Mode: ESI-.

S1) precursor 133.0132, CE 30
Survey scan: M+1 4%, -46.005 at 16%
**Top [50-100%]** 71.012 [C3H3O2- (CH2O3 lost)]; 115.003 [C4H3O4- (H2O lost)]
**High [15-50%]** 133.013 [C4H5O5- precursor]
**Mid [4-15%]** 89.024 [C3H5O3- (CO2 lost)]
Interpretation: Ion formula C4H5O5-; adduct and structure open. tR 13.6 min.

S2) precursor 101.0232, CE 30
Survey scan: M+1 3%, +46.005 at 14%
**Top [50-100%]** 59.012 [C2H3O2- (C2H2O lost)]; 73.028 [C3H5O2- (CO lost)]
**High [15-50%]** 101.023 [C4H5O3- precursor]
Interpretation: Ion formula C4H5O3-; adduct and structure open. tR 13.6 min.

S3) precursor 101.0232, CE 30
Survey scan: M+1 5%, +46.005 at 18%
**Top [50-100%]** 59.013 [C2H3O2- (C2H2O lost)]; 73.028 [C3H5O2- (CO lost)]; 101.023 [C4H5O3- precursor]
**High [15-50%]** 71.012 [C3H3O2- (CH2O lost)]
Interpretation: Ion formula C4H5O3-; adduct and structure open. tR 13.2 min.

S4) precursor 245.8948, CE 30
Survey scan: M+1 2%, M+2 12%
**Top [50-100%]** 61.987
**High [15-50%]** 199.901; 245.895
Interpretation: Unknown. tR 13.5 min.

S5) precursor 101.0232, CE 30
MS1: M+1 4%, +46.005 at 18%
**Top [50-100%]** 59.013 [C2H3O2- (C2H2O lost)]; 73.028 [C3H5O2- (CO lost)]
**High [15-50%]** 101.023 [C4H5O3- precursor]
Interpretation: Ion formula C4H5O3-; adduct and structure open. tR 13.3 min.

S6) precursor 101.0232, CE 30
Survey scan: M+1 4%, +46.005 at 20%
**Top [50-100%]** 59.013 [C2H3O2- (C2H2O lost)]; 73.028 [C3H5O2- (CO lost)]
**High [15-50%]** 65.911; 68.050; 71.013 [C3H3O2- (CH2O lost)]; 89.105; 101.023 [C4H5O3- precursor]
Interpretation: Ion formula C4H5O3-; adduct and structure open. tR 13.4 min.

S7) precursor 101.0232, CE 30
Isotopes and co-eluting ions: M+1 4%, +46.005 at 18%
**Top [50-100%]** 73.028 [C3H5O2- (CO lost)]
**High [15-50%]** 59.013 [C2H3O2- (C2H2O lost)]; 71.013 [C3H3O2- (CH2O lost)]; 101.023 [C4H5O3- precursor]
Interpretation: Ion formula C4H5O3-; adduct and structure open. tR 13.7 min.

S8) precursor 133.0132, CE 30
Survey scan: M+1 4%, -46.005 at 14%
**Top [50-100%]** 71.013 [C3H3O2- (CH2O3 lost)]; 115.003 [C4H3O4- (H2O lost)]
**High [15-50%]** 133.014 [C4H5O5- precursor]
**Mid [4-15%]** 72.992 [C2HO3- (C2H4O2 lost)]; 81.037; 125.994
Interpretation: Ion formula C4H5O5-; adduct and structure open. tR 13.3 min.

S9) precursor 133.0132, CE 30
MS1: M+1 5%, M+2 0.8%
**Top [50-100%]** 71.013 [C3H3O2- (CH2O3 lost)]; 115.003 [C4H3O4- (H2O lost)]
**High [15-50%]** 133.013 [C4H5O5- precursor]
Interpretation: Ion formula C4H5O5-; adduct and structure open. tR 13.6 min.

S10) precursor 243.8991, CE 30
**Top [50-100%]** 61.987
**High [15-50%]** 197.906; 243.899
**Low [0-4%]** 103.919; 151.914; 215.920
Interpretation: No annotation. tR 13.1 min.

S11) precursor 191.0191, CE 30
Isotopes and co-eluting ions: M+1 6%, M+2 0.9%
**Top [50-100%]** 111.008 [C5H3O3- (CH4O4 lost)]
**High [15-50%]** 85.028 [C4H5O2-]; 87.008 [C3H3O3-]; 191.019 [C6H7O7- precursor]
**Mid [4-15%]** 102.947; 129.019 [C5H5O4- (CH2O3 lost)]
**Low [0-4%]** 57.033 [C3H5O-]
Interpretation: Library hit: Citric acid; C6H8O7; [M-H]-; O=C(O)CC(O)(CC(=O)O)C(=O)O. (Carboxylic acids and derivatives). tR 13.4 min.

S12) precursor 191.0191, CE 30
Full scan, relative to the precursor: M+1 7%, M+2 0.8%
**Top [50-100%]** 111.008 [C5H3O3- (CH4O4 lost)]
**High [15-50%]** 85.028 [C4H5O2-]; 87.008 [C3H3O3-]; 191.019 [C6H7O7- precursor]
**Mid [4-15%]** 102.948; 129.018 [C5H5O4- (CH2O3 lost)]
**Low [0-4%]** 57.033 [C3H5O-]; 173.009 [C6H5O6- (H2O lost)]
Interpretation: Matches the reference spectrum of Citric acid. Formula C6H8O7, ion [M-H]-, structure O=C(O)CC(O)(CC(=O)O)C(=O)O. (Organic acids and derivatives > Carboxylic acids and derivatives). tR 13.4 min.

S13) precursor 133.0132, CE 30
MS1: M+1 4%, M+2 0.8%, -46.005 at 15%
**Top [50-100%]** 115.003 [C4H3O4- (H2O lost)]
**High [15-50%]** 71.013 [C3H3O2- (CH2O3 lost)]; 133.013 [C4H5O5- precursor]
**Mid [4-15%]** 53.050; 89.022 [C3H5O3- (CO2 lost)]
Interpretation: Ion formula C4H5O5-; adduct and structure open. tR 13.1 min.

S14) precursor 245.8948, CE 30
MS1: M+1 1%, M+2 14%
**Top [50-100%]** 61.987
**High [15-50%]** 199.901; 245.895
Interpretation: Not annotated. tR 13.5 min.

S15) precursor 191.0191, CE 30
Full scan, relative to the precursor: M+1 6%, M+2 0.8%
**Top [50-100%]** 111.008 [C5H3O3- (CH4O4 lost)]
**High [15-50%]** 85.028 [C4H5O2-]; 87.008 [C3H3O3-]; 191.019 [C6H7O7- precursor]
**Mid [4-15%]** 57.033 [C3H5O-]; 102.948; 129.018 [C5H5O4- (CH2O3 lost)]
**Low [0-4%]** 146.938; 173.008 [C6H5O6- (H2O lost)]
Interpretation: Level 2: Citric acid | C6H8O7 | [M-H]- | O=C(O)CC(O)(CC(=O)O)C(=O)O. (Organic acids and derivatives / Carboxylic acids and derivatives). tR 13.2 min.

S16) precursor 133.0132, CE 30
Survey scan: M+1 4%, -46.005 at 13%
**Top [50-100%]** 71.012 [C3H3O2- (CH2O3 lost)]; 115.003 [C4H3O4- (H2O lost)]
**High [15-50%]** 133.014 [C4H5O5- precursor]
**Mid [4-15%]** 72.992 [C2HO3- (C2H4O2 lost)]
Interpretation: Ion formula C4H5O5-; adduct and structure open. tR 13.2 min.

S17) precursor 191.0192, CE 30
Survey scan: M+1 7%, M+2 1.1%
**Top [50-100%]** 111.008 [C5H3O3- (CH4O4 lost)]
**High [15-50%]** 85.028 [C4H5O2-]; 87.008 [C3H3O3-]; 191.019 [C6H7O7- precursor]
**Mid [4-15%]** 57.033 [C3H5O-]; 102.948; 129.018 [C5H5O4- (CH2O3 lost)]
Interpretation: [M-H]- of Citric acid (C6H8O7); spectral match. O=C(O)CC(O)(CC(=O)O)C(=O)O. (Organic acids and derivatives / Carboxylic acids and derivatives). tR 13.6 min.

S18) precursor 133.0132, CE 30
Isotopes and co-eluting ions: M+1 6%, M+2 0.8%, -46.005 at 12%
**Top [50-100%]** 71.013 [C3H3O2- (CH2O3 lost)]; 115.003 [C4H3O4- (H2O lost)]
**Mid [4-15%]** 72.992 [C2HO3- (C2H4O2 lost)]; 133.013 [C4H5O5- precursor]
Interpretation: Ion formula C4H5O5-; adduct and structure open. tR 13.4 min.

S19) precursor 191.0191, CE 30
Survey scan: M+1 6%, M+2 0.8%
**Top [50-100%]** 111.008 [C5H3O3- (CH4O4 lost)]
**High [15-50%]** 85.028 [C4H5O2-]; 87.008 [C3H3O3-]; 191.019 [C6H7O7- precursor]
**Mid [4-15%]** 57.033 [C3H5O-]; 102.948; 129.018 [C5H5O4- (CH2O3 lost)]
**Low [0-4%]** 173.008 [C6H5O6- (H2O lost)]
Interpretation: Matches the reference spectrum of Citric acid. Formula C6H8O7, ion [M-H]-, structure O=C(O)CC(O)(CC(=O)O)C(=O)O. Compound class: Organic acids and derivatives > Carboxylic acids and derivatives. tR 13.5 min.

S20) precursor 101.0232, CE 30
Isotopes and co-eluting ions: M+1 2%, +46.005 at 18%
**Top [50-100%]** 59.013 [C2H3O2- (C2H2O lost)]; 73.028 [C3H5O2- (CO lost)]
**High [15-50%]** 101.024 [C4H5O3- precursor]
Interpretation: Ion formula C4H5O3-; adduct and structure open. tR 13.2 min.

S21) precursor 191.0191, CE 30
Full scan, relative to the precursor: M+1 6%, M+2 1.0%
**Top [50-100%]** 111.008 [C5H3O3- (CH4O4 lost)]
**High [15-50%]** 85.028 [C4H5O2-]; 87.008 [C3H3O3-]; 191.019 [C6H7O7- precursor]
**Mid [4-15%]** 57.033 [C3H5O-]; 102.948; 129.018 [C5H5O4- (CH2O3 lost)]
**Low [0-4%]** 144.864
Interpretation: C6H8O7, seen as [M-H]-. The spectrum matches Citric acid, O=C(O)CC(O)(CC(=O)O)C(=O)O (MSI level 2). Belongs to Organic acids and derivatives > Carboxylic acids and derivatives. tR 13.1 min.

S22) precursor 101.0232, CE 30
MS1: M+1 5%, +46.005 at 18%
**Top [50-100%]** 59.013 [C2H3O2- (C2H2O lost)]; 73.028 [C3H5O2- (CO lost)]
**High [15-50%]** 101.023 [C4H5O3- precursor]
Interpretation: Ion formula C4H5O3-; adduct and structure open. tR 13.4 min.

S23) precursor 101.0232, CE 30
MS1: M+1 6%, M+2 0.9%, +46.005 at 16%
**Top [50-100%]** 59.013 [C2H3O2- (C2H2O lost)]; 73.028 [C3H5O2- (CO lost)]
**High [15-50%]** 101.024 [C4H5O3- precursor]
Interpretation: Ion formula C4H5O3-; adduct and structure open. tR 13.5 min.

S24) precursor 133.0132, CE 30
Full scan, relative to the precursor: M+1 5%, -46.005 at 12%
**Top [50-100%]** 71.013 [C3H3O2- (CH2O3 lost)]; 115.002 [C4H3O4- (H2O lost)]
**High [15-50%]** 133.014 [C4H5O5- precursor]
**Mid [4-15%]** 82.964
Interpretation: Ion formula C4H5O5-; adduct and structure open. tR 13.3 min.

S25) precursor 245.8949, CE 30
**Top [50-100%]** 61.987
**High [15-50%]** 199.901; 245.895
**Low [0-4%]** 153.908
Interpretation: No annotation. tR 13.1 min.

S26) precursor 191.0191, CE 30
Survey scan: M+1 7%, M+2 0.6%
**Top [50-100%]** 111.008 [C5H3O3- (CH4O4 lost)]
**High [15-50%]** 85.028 [C4H5O2-]; 87.007 [C3H3O3-]; 191.019 [C6H7O7- precursor]
**Mid [4-15%]** 102.948; 129.018 [C5H5O4- (CH2O3 lost)]
**Low [0-4%]** 57.033 [C3H5O-]
Interpretation: Level 2: Citric acid | C6H8O7 | [M-H]- | O=C(O)CC(O)(CC(=O)O)C(=O)O. Class: Organic acids and derivatives > Carboxylic acids and derivatives. tR 13.5 min.

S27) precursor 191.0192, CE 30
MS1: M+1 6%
**Top [50-100%]** 111.008 [C5H3O3- (CH4O4 lost)]
**High [15-50%]** 85.028 [C4H5O2-]; 87.008 [C3H3O3-]; 191.019 [C6H7O7- precursor]
**Mid [4-15%]** 57.033 [C3H5O-]; 102.948; 129.018 [C5H5O4- (CH2O3 lost)]
**Low [0-4%]** 173.009 [C6H5O6- (H2O lost)]
Interpretation: Putatively Citric acid (C6H8O7, [M-H]-): O=C(O)CC(O)(CC(=O)O)C(=O)O. Belongs to Organic acids and derivatives > Carboxylic acids and derivatives. tR 13.2 min.

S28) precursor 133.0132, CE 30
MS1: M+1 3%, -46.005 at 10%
**Top [50-100%]** 71.013 [C3H3O2- (CH2O3 lost)]; 115.003 [C4H3O4- (H2O lost)]
**Mid [4-15%]** 77.991; 133.013 [C4H5O5- precursor]
Interpretation: Ion formula C4H5O5-; adduct and structure open. tR 13.5 min.

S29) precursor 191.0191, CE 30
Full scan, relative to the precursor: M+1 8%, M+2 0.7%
**Top [50-100%]** 111.008 [C5H3O3- (CH4O4 lost)]
**High [15-50%]** 85.028 [C4H5O2-]; 87.007 [C3H3O3-]; 191.019 [C6H7O7- precursor]
**Mid [4-15%]** 102.948; 129.018 [C5H5O4- (CH2O3 lost)]
**Low [0-4%]** 57.033 [C3H5O-]
Interpretation: [M-H]- of Citric acid (C6H8O7); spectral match. C(=O)(O)CC(O)(CC(=O)O)C(=O)O. Compound class: Organic acids and derivatives > Carboxylic acids and derivatives. tR 13.6 min.

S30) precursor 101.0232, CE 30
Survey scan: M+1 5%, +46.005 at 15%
**Top [50-100%]** 59.013 [C2H3O2- (C2H2O lost)]; 73.028 [C3H5O2- (CO lost)]; 101.023 [C4H5O3- precursor]
**High [15-50%]** 71.013 [C3H3O2- (CH2O lost)]
Interpretation: Ion formula C4H5O3-; adduct and structure open. tR 13.1 min.

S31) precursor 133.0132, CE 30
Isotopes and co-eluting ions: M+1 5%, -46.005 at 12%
**Top [50-100%]** 71.013 [C3H3O2- (CH2O3 lost)]; 115.003 [C4H3O4- (H2O lost)]
**High [15-50%]** 133.013 [C4H5O5- precursor]
**Mid [4-15%]** 54.941; 72.992 [C2HO3- (C2H4O2 lost)]
Interpretation: Ion formula C4H5O5-; adduct and structure open. tR 13.4 min.

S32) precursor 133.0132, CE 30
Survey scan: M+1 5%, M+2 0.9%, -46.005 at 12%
**Top [50-100%]** 71.013 [C3H3O2- (CH2O3 lost)]; 115.003 [C4H3O4- (H2O lost)]
**High [15-50%]** 133.013 [C4H5O5- precursor]
**Mid [4-15%]** 51.952; 124.855
Interpretation: Ion formula C4H5O5-; adduct and structure open. tR 13.5 min.

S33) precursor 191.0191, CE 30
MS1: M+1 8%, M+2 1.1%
**Top [50-100%]** 111.008 [C5H3O3- (CH4O4 lost)]
**High [15-50%]** 85.028 [C4H5O2-]; 87.007 [C3H3O3-]; 191.019 [C6H7O7- precursor]
**Mid [4-15%]** 102.948; 129.018 [C5H5O4- (CH2O3 lost)]
**Low [0-4%]** 57.033 [C3H5O-]; 173.008 [C6H5O6- (H2O lost)]
Interpretation: Putatively Citric acid (C6H8O7, [M-H]-): O=C(O)CC(O)(CC(=O)O)C(=O)O. Compound class: Carboxylic acids and derivatives. tR 13.3 min.

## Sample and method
Organism: Arabidopsis thaliana
MS platform: Thermo Q Exactive HF hybrid Orbitrap
Material: plant tissue
Method: HILIC amide, negative mode
Project: Arabidopsis Nit1 knockout metabolomics
